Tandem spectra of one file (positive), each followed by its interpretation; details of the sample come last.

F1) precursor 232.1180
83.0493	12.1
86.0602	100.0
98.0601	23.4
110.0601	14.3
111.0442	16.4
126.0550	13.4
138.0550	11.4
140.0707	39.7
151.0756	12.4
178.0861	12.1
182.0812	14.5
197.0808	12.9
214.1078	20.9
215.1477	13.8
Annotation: Main product ions: 214.1078 C10H16NO4+, 140.0707 C7H10NO2+, 98.0601 C5H8NO+, 86.0602 C4H8NO+. Likely formula C10H17NO5 ([M+H]+, ion C10H18NO5+). (p = 0.86). Eluted at 117 s.

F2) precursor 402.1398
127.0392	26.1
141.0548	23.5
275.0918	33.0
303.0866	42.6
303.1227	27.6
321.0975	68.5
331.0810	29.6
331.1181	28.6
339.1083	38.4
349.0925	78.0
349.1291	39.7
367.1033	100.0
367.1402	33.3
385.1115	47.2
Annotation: Fragments: 367.1033 C17H19O9+, 349.0925 C17H17O8+, 321.0975 C16H17O7+, 303.0866 C16H15O6+. Likely formula C17H20O10 ([M+NH4]+, ion C17H24NO10+). (p = 0.99). Eluted at 118 s.

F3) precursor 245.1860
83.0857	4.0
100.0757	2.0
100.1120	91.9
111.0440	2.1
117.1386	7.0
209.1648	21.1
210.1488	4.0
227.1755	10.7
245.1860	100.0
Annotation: Assigned ions: 227.1755 C12H23N2O2+, 209.1648 C12H21N2O+, 117.1386 C6H17N2+, 100.1120 C6H14N+. Likely formula C12H24N2O3 ([M+H]+, ion C12H25N2O3+). (p = 0.99). Eluted at 119 s.
Candidates for C12H24N2O3 [M+H]+, with the chance of each: 6-(6-aminohexylamino)-6-oxohexanoic acid, NCCCCCCNC(=O)CCCCC(=O)O (in silico), p=0.22; something else, p=0.78

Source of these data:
Source given for the study: environmental samples
MS platform: Q Exactive
Study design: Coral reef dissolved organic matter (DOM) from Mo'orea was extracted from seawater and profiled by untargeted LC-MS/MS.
Material: seawater DOM (PPL extract)
Setting: coral reef, Mo'orea
Method: Q Exactive LC-MS/MS, PPL extract
Dataset: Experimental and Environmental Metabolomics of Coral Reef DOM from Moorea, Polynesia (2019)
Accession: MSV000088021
